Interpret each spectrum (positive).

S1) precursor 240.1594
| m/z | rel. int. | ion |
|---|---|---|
| 55.0543 | 27 | C4H7+ |
| 57.0700 | 14 | C4H9+ |
| 69.0335 | 6 | C4H5O+ |
| 70.0652 | 12 | C4H8N+ |
| 71.0492 | 38 | C4H7O+ |
| 73.0648 | 17 | C4H9O+ |
| 81.0699 | 5 | C6H9+ |
| 83.0856 | 6 | C6H11+ |
| 85.0649 | 24 | C5H9O+ |
| 97.1013 | 12 | C7H13+ |
| 98.0601 | 100 | C5H8NO+ |
| 99.0441 | 11 | C5H7O2+ |
| 107.0856 | 8 | C8H11+ |
| 108.0809 | 8 | C7H10N+ |
| 122.0966 | 5 | C8H12N+ |
| 124.1122 | 5 | C8H14N+ |
| 125.0962 | 21 | C8H13O+ |
| 150.0916 | 30 | C9H12NO+ loss of C4H10O2 |
| 222.1495 | 6 | C13H20NO2+ loss of H2O |
| 240.1601 | 8 | C13H22NO3+ (precursor) |
ID: Ion formula C13H22NO3+; adduct and structure open. Confidence 0.99. Retention time: 5.0 min.

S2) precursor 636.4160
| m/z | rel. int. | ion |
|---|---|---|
| 87.0439 | 23 | C4H7O2+ |
| 89.0595 | 100 | C4H9O2+ |
| 131.0701 | 5 | C6H11O3+ |
| 133.0858 | 63 |  |
| 177.1121 | 13 | C8H17O4+ |
ID: Likely formula C28H58O14 ([M+NH4]+, ion C28H62NO14+). Likely class: Organooxygen compounds. Confidence 0.93. Retention time: 5.0 min.
Structure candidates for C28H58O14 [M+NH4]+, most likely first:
  CCOCCOCCOCCOCCOCCOCCOCCOCCOCCOCCOCCOCCOCCO (0.19)
  OCCOCCOCCOCCOCCOCCOCCCCOCCOCCOCCOCCOCCOCCO (in silico) (0.13)
  other (0.68)

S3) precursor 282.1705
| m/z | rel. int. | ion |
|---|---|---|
| 70.0651 | 23 | C4H8N+ |
| 71.0491 | 12 | C4H7O+ |
| 81.0698 | 6 | C6H9+ |
| 97.0648 | 9 | C6H9O+ |
| 98.0600 | 67 | C5H8NO+ |
| 99.0440 | 100 | C5H7O2+ |
| 107.0855 | 12 | C8H11+ |
| 122.0964 | 17 | C8H12N+ |
| 124.1121 | 26 | C8H14N+ |
| 125.0961 | 64 | C8H13O+ |
| 142.1227 | 24 | C8H16NO+ |
| 150.0914 | 18 | C9H12NO+ |
| 222.1492 | 5 | C13H20NO2+ loss of C2H4O2 |
| 282.1704 | 7 | C15H24NO4+ (precursor) |
ID: Ion formula C15H24NO4+; adduct and structure open. Confidence 0.98. Retention time: 5.0 min.

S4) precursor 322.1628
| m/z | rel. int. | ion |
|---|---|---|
| 69.0334 | 6 | C4H5O+ |
| 70.0651 | 9 | C4H8N+ |
| 71.0491 | 17 | C4H7O+ |
| 73.0647 | 9 | C4H9O+ |
| 85.0647 | 12 | C5H9O+ |
| 97.1012 | 10 | C7H13+ |
| 98.0600 | 100 | C5H8NO+ |
| 99.0440 | 9 | C5H7O2+ |
| 107.0855 | 5 | C8H11+ |
| 108.0807 | 5 | C7H10N+ |
| 111.0805 | 4 | C7H11O+ |
| 122.0964 | 4 | C8H12N+ |
| 124.1121 | 4 | C8H14N+ |
| 125.0961 | 28 | C8H13O+ |
| 143.1067 | 6 | C8H15O2+ |
| 150.0914 | 46 | C9H12NO+ |
| 164.1051 | 6 | C8H15NNaO+ |
| 218.1151 | 4 | C11H17NNaO2+ |
| 222.1492 | 22 | C13H20NO2+ |
| 240.1597 | 29 | C13H22NO3+ loss of C2H3NaO2 |
| 262.1416 | 76 | C13H21NNaO3+ loss of C2H4O2 |
| 322.1627 | 60 | C15H25NNaO5+ (precursor) |
ID: Ion formula C15H25NNaO5+; adduct and structure open. Another ion of the same compound would help confirm this. Confidence 0.90. Retention time: 5.0 min.

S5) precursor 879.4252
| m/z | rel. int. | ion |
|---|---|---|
| 116.0704 | 14 | C5H10NO2+ |
| 120.0806 | 10 | C8H10N+ |
| 129.0657 | 12 | C5H9N2O2+ |
| 133.0606 | 19 | C4H9N2O3+ |
| 136.0757 | 10 | C8H10NO+ |
| 171.0764 | 10 | C7H11N2O3+ |
| 198.0872 | 13 | C8H12N3O3+ |
| 216.0978 | 20 | C8H14N3O4+ |
| 226.0826 | 8 |  |
| 233.1283 | 100 | C13H17N2O2+ |
| 233.1634 | 8 |  |
| 244.0928 | 95 | C9H14N3O5+ |
| 261.1233 | 82 | C14H17N2O3+ |
| 279.1340 | 16 | C14H19N2O4+ |
| 346.1388 | 8 | C17H20N3O5+ |
| 376.1866 | 85 |  |
| 391.1613 | 47 |  |
| 476.2479 | 9 | C22H38NO10+ |
| 489.2665 | 8 |  |
| 504.2433 | 31 |  |
| 764.3575 | 12 |  |
| 879.4263 | 8 | C43H59N8O12+ (precursor) |
ID: Likely formula C43H58N8O12 ([M+H]+, ion C43H59N8O12+). Confidence 0.94. Retention time: 5.1 min.

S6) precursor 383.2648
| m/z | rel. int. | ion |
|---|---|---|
| 84.0807 | 10 |  |
| 87.0440 | 10 | C4H7O2+ |
| 89.0596 | 100 | C4H9O2+ |
| 98.0600 | 16 |  |
| 101.0597 | 17 | C5H9O2+ |
| 103.0753 | 35 | C5H11O2+ |
| 133.0860 | 21 |  |
| 137.0235 | 11 | C7H5O3+ |
| 147.1018 | 22 | C7H15O3+ |
ID: Likely formula C18H38O8 ([M+H]+, ion C18H39O8+). Likely class: Organooxygen compounds. Confidence 0.94. Retention time: 5.1 min.

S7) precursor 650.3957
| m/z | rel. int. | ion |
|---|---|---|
| 87.0445 | 15 | C4H7O2+ |
| 89.0602 | 33 | C4H9O2+ |
| 103.0396 | 100 | C4H7O3+ |
| 131.0712 | 4 |  |
| 133.0868 | 20 |  |
| 147.0663 | 8 |  |
| 177.1136 | 4 |  |
| 235.1199 | 4 |  |
ID: Likely formula C28H56O15 ([M+NH4]+, ion C28H60NO15+). Likely class: Carboxylic acids and derivatives. Confidence 0.98. Retention time: 5.1 min.
Structure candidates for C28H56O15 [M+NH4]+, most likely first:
  CCOC(=O)COCCOCCOCCOCCOCCOCCOCCOCCOCCOCCOCCOCCO (in silico) (0.06)
  COC(=O)CCOCCOCCOCCOCCOCCOCCOCCOCCOCCOCCOCCOCCO (0.04)
  other (0.90)

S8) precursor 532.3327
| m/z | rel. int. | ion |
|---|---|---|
| 87.0439 | 17 | C4H7O2+ |
| 89.0595 | 39 | C4H9O2+ |
| 103.0388 | 100 | C4H7O3+ |
| 103.0751 | 4 | C5H11O2+ |
| 117.0545 | 29 | C5H9O3+ |
| 133.0858 | 24 |  |
| 147.0651 | 5 | C6H11O4+ |
| 159.0916 | 11 |  |
| 161.0808 | 4 | C7H13O4+ |
| 177.1121 | 4 | C8H17O4+ |
| 301.1549 | 4 |  |
ID: Likely formula C23H46O12 ([M+NH4]+, ion C23H50NO12+). Likely class: Carboxylic acids and derivatives. Confidence 0.98. Retention time: 5.1 min.

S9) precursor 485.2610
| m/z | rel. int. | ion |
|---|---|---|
| 84.0444 | 38 | C4H6NO+ |
| 86.0964 | 58 | C5H12N+ |
| 102.0549 | 54 | C4H8NO2+ |
| 129.0659 | 10 | C5H9N2O2+ |
| 130.0500 | 5 | C5H8NO3+ |
| 132.1020 | 18 | C6H14NO2+ |
| 141.0659 | 5 | C6H9N2O2+ |
| 197.1286 | 100 | C10H17N2O2+ |
| 225.1239 | 18 | C11H17N2O3+ |
| 243.1344 | 38 | C11H19N2O4+ |
| 354.1664 | 7 | C16H24N3O6+ |
ID: Likely formula C22H36N4O8 ([M+H]+, ion C22H37N4O8+). Likely class: Polypeptides. Confidence 0.91. Retention time: 5.2 min.

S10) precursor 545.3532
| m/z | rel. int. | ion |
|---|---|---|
| 87.0438 | 14 | C4H7O2+ |
| 89.0594 | 100 | C4H9O2+ |
| 101.0594 | 6 | C5H9O2+ |
| 103.0751 | 5 | C5H11O2+ |
| 133.0858 | 51 |  |
| 147.1015 | 8 | C7H15O3+ |
| 177.1122 | 8 | C8H17O4+ |
ID: Ion formula C25H53O12+; adduct and structure open. Likely class: Organooxygen compounds. Confidence 0.96. Retention time: 5.2 min.

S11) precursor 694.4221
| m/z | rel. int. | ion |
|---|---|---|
| 87.0439 | 16 | C4H7O2+ |
| 89.0596 | 31 | C4H9O2+ |
| 103.0389 | 100 | C4H7O3+ |
| 131.0703 | 5 | C6H11O3+ |
| 133.0860 | 20 |  |
| 147.0653 | 8 | C6H11O4+ |
| 177.1125 | 4 | C8H17O4+ |
| 235.1183 | 4 | C10H19O6+ |
ID: Likely formula C30H60O16 ([M+NH4]+, ion C30H64NO16+). Confidence 0.96. Retention time: 5.2 min.
Structure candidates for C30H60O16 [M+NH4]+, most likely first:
  CCOC(=O)COCCOCCOCCOCCOCCOCCOCCOCCOCCOCCOCCOCCOCCO (in silico) (0.11)
  COCCOCCOCCOCCOCCOCCOCCOCCOCCOCCOCCOCCOCCOCC(=O)OC (0.04)
  other (0.85)

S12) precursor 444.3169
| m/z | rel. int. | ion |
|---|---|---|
| 87.0439 | 11 | C4H7O2+ |
| 89.0595 | 100 | C4H9O2+ |
| 101.0595 | 14 | C5H9O2+ |
| 103.0751 | 31 | C5H11O2+ |
| 133.0857 | 26 |  |
| 147.1013 | 28 | C7H15O3+ |
| 191.1276 | 7 | C9H19O4+ |
| 205.1434 | 5 | C10H21O4+ |
ID: Likely formula C20H42O9 ([M+NH4]+, ion C20H46NO9+). Confidence 0.93. Retention time: 5.2 min.

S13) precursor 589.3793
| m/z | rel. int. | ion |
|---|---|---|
| 87.0438 | 21 | C4H7O2+ |
| 89.0594 | 100 | C4H9O2+ |
| 101.0594 | 6 | C5H9O2+ |
| 103.0751 | 7 | C5H11O2+ |
| 133.0857 | 49 |  |
| 147.1014 | 8 | C7H15O3+ |
| 177.1122 | 8 | C8H17O4+ |
ID: Ion formula C27H57O13+; adduct and structure open. Likely class: Organooxygen compounds. Confidence 0.91. Retention time: 5.2 min.

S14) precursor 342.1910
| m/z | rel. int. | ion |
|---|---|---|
| 69.0698 | 6 | C5H9+ |
| 70.0651 | 4 | C4H8N+ |
| 81.0698 | 8 | C6H9+ |
| 93.0698 | 20 | C7H9+ |
| 97.0648 | 10 | C6H9O+ |
| 98.0600 | 100 | C5H8NO+ |
| 99.0440 | 10 | C5H7O2+ |
| 107.0855 | 38 | C8H11+ |
| 109.1012 | 8 | C8H13+ |
| 110.0964 | 7 | C7H12N+ |
| 111.0804 | 17 | C7H11O+ |
| 123.0791 | 7 |  |
| 124.0868 | 5 |  |
| 125.0961 | 27 | C8H13O+ |
| 131.0703 | 8 | C6H11O3+ |
| 135.0805 | 17 | C9H11O+ |
| 140.1435 | 17 | C9H18N+ |
| 152.1071 | 12 | C9H14NO+ |
| 153.0910 | 61 | C9H13O2+ |
| 208.1334 | 6 | C12H18NO2+ |
| 250.1443 | 7 | C14H20NO3+ loss of C3H8O3 |
| 342.1915 | 42 | C17H28NO6+ (precursor) |
ID: Ion formula C17H28NO6+; adduct and structure open. Confidence 0.96. Retention time: 5.3 min.

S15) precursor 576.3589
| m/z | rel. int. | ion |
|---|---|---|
| 87.0440 | 16 | C4H7O2+ |
| 89.0597 | 27 | C4H9O2+ |
| 103.0390 | 100 | C4H7O3+ |
| 117.0547 | 10 | C5H9O3+ |
| 133.0861 | 16 |  |
| 147.0654 | 8 | C6H11O4+ |
ID: Likely formula C25H50O13 ([M+NH4]+, ion C25H54NO13+). Confidence 0.99. Retention time: 5.3 min.

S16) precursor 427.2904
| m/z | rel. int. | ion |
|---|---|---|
| 87.0440 | 11 | C4H7O2+ |
| 89.0596 | 100 | C4H9O2+ |
| 101.0596 | 14 | C5H9O2+ |
| 103.0753 | 21 | C5H11O2+ |
| 133.0860 | 22 |  |
| 147.1017 | 20 | C7H15O3+ |
ID: Likely formula C20H42O9 ([M+H]+, ion C20H43O9+). Confidence 0.95. Retention time: 5.3 min.

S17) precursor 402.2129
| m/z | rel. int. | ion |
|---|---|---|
| 84.0808 | 20 | C5H10N+ |
| 85.0842 | 6 |  |
| 93.0699 | 14 | C7H9+ |
| 97.0648 | 14 | C6H9O+ |
| 98.0600 | 100 | C5H8NO+ |
| 99.0440 | 16 | C5H7O2+ |
| 107.0855 | 34 | C8H11+ |
| 109.1012 | 9 | C8H13+ |
| 110.0964 | 8 | C7H12N+ |
| 111.0804 | 15 | C7H11O+ |
| 125.0961 | 25 | C8H13O+ |
| 131.0704 | 12 | C6H11O3+ |
| 135.0805 | 18 | C9H11O+ |
| 152.1071 | 16 | C9H14NO+ |
| 153.0911 | 62 | C9H13O2+ |
| 170.1177 | 8 | C9H16NO2+ |
| 171.1019 | 7 | C9H15O3+ |
| 208.1335 | 9 | C12H18NO2+ |
| 250.1441 | 16 | C14H20NO3+ |
| 324.1808 | 8 | C17H26NO5+ loss of C2H6O3 |
| 342.1914 | 89 | C17H28NO6+ loss of C2H4O2 |
| 402.2126 | 8 | C19H32NO8+ (precursor) |
ID: Ion formula C19H32NO8+; adduct and structure open. Confidence 0.97. Retention time: 5.3 min.

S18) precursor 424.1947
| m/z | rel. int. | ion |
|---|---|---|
| 70.0650 | 4 | C4H8N+ |
| 93.0698 | 3 | C7H9+ |
| 98.0599 | 36 | C5H8NO+ |
| 99.0439 | 3 | C5H7O2+ |
| 107.0854 | 9 | C8H11+ |
| 111.0804 | 5 | C7H11O+ |
| 125.0959 | 8 | C8H13O+ |
| 131.0703 | 4 | C6H11O3+ |
| 134.0963 | 5 | C9H12N+ |
| 135.0805 | 4 | C9H11O+ |
| 152.1071 | 7 | C9H14NO+ |
| 153.0909 | 23 | C9H13O2+ |
| 208.1339 | 4 | C12H18NO2+ |
| 250.1435 | 5 | C14H20NO3+ |
| 290.1369 | 5 | C14H21NNaO4+ |
| 294.1317 | 39 | C13H21NNaO5+ |
| 342.1914 | 35 | C17H28NO6+ loss of C2H3NaO2 |
| 364.1732 | 84 | C17H27NNaO6+ loss of C2H4O2 |
| 424.1947 | 100 | C19H31NNaO8+ (precursor) |
ID: Ion formula C19H31NNaO8+; adduct and structure open. Another ion of the same compound would help confirm this. Confidence 0.95. Retention time: 5.3 min.

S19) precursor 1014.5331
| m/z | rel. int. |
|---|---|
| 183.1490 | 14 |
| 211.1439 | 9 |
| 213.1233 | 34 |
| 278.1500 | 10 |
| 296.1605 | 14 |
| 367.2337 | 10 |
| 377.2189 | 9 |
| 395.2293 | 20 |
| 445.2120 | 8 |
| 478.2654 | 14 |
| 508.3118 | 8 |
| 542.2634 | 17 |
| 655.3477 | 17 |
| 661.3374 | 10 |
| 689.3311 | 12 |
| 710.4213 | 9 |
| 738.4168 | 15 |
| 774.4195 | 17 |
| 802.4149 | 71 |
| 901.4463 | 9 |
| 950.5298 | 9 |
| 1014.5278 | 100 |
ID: Not annotated. Retention time: 5.3 min.

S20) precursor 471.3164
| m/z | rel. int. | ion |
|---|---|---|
| 87.0446 | 14 | C4H7O2+ |
| 89.0602 | 100 | C4H9O2+ |
| 101.0604 | 9 | C5H9O2+ |
| 103.0760 | 17 | C5H11O2+ |
| 133.0869 | 33 |  |
| 147.1027 | 12 |  |
ID: Ion formula C22H47O10+; adduct and structure open. Likely class: Organooxygen compounds. Confidence 0.95. Retention time: 5.3 min.

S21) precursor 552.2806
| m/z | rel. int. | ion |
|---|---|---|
| 95.0490 | 16 | C6H7O+ |
| 98.0599 | 70 | C5H8NO+ |
| 99.0439 | 32 | C5H7O2+ |
| 107.0854 | 15 | C8H11+ |
| 110.0963 | 47 | C7H12N+ |
| 128.1068 | 54 | C7H14NO+ |
| 135.0803 | 14 | C9H11O+ |
| 154.0861 | 66 | C8H12NO2+ |
| 157.0493 | 11 | C7H9O4+ |
| 170.1176 | 12 | C9H16NO2+ |
| 180.1383 | 17 | C11H18NO+ |
| 183.1492 | 14 |  |
| 208.1332 | 43 | C12H18NO2+ |
| 211.1444 | 12 |  |
| 250.1437 | 14 | C14H20NO3+ |
| 268.1544 | 53 | C14H22NO4+ |
| 304.1907 | 13 | C18H26NO3+ |
| 334.2013 | 15 | C19H28NO4+ |
| 394.2226 | 13 | C21H32NO6+ |
| 474.2476 | 30 | C26H36NO7+ loss of C2H6O3 |
| 492.2578 | 100 | C26H38NO8+ loss of C2H4O2 |
| 552.2778 | 20 | C28H42NO10+ (precursor) |
ID: Ion formula C28H42NO10+; adduct and structure open. Confidence 0.98. Retention time: 5.3 min.

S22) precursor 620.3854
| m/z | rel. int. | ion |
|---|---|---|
| 87.0440 | 14 | C4H7O2+ |
| 89.0596 | 69 | C4H9O2+ |
| 101.0596 | 6 | C5H9O2+ |
| 103.0389 | 8 | C4H7O3+ |
| 117.0546 | 100 | C5H9O3+ |
| 131.0703 | 5 | C6H11O3+ |
| 133.0860 | 41 |  |
| 161.0811 | 6 | C7H13O4+ |
| 177.1126 | 12 | C8H17O4+ |
ID: Likely formula C27H54O14 ([M+NH4]+, ion C27H58NO14+). Likely class: Carboxylic acids and derivatives. Confidence 0.96. Retention time: 5.3 min.
Structure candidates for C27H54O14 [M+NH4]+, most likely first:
  CCOCCOCCOCCOCCOCCOCCOCCOCCOCCOCCOCCOCC(=O)OC (0.42)
  other (0.58)

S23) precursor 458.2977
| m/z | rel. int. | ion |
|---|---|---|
| 77.0601 | 6 | C3H9O2+ |
| 87.0445 | 100 | C4H7O2+ |
| 89.0602 | 36 | C4H9O2+ |
| 101.0603 | 13 | C5H9O2+ |
| 103.0396 | 26 | C4H7O3+ |
| 103.0760 | 8 | C5H11O2+ |
| 117.0554 | 69 | C5H9O3+ |
| 131.0712 | 5 |  |
| 133.0868 | 15 |  |
| 147.1026 | 5 |  |
| 161.0821 | 8 |  |
ID: Likely formula C20H40O10 ([M+NH4]+, ion C20H44NO10+). Likely class: Carboxylic acids and derivatives. Confidence 0.99. Retention time: 5.3 min.
Structure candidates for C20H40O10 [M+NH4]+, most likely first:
  CCOC(=O)CCOCCOCCOCCOCCOCCOCCOCCOC (0.08)
  CCOCCOCCOCCOCCOCCOCCOCCOCCC(=O)OC (0.08)
  other (0.84)

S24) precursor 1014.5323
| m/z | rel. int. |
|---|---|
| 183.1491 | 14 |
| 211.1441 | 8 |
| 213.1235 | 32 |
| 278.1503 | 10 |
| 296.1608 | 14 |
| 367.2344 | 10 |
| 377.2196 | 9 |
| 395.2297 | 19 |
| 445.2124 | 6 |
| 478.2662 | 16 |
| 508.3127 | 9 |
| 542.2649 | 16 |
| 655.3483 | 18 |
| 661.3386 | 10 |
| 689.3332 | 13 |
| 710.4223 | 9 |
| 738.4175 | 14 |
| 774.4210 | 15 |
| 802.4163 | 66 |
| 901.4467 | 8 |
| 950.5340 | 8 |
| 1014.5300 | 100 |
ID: No confident match or formula. Retention time: 5.4 min.

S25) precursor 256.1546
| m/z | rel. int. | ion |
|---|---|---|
| 55.0543 | 15 | C4H7+ |
| 70.0651 | 10 | C4H8N+ |
| 71.0491 | 11 | C4H7O+ |
| 81.0335 | 8 | C5H5O+ |
| 81.0698 | 13 | C6H9+ |
| 85.0648 | 16 | C5H9O+ |
| 98.0600 | 100 | C5H8NO+ |
| 98.0964 | 7 | C6H12N+ |
| 99.0440 | 35 | C5H7O2+ |
| 99.0804 | 82 | C6H11O+ |
| 108.0807 | 10 | C7H10N+ |
| 109.0648 | 6 | C7H9O+ |
| 111.0804 | 10 | C7H11O+ |
| 126.0913 | 53 | C7H12NO+ |
| 127.0754 | 11 | C7H11O2+ |
| 141.0910 | 5 | C8H13O2+ |
| 150.0914 | 22 | C9H12NO+ |
| 158.1176 | 6 | C8H16NO2+ loss of C5H6O2 |
| 178.1228 | 25 | C11H16NO+ loss of C2H6O3 |
| 206.1176 | 12 | C12H16NO2+ loss of CH6O2 |
| 224.1284 | 8 | C12H18NO3+ loss of CH4O |
| 256.1543 | 20 | C13H22NO4+ (precursor) |
ID: Ion formula C13H22NO4+; adduct and structure open. Confidence 0.95. Retention time: 5.4 min.

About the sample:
Sample origin: Burkholderia
MS platform: Orbitrap ID-X
Preparation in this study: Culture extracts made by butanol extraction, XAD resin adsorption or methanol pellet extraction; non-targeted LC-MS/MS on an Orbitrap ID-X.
Method: Orbitrap ID-X LC-MS/MS
Extract: XAD resin
Medium: M9
Dataset: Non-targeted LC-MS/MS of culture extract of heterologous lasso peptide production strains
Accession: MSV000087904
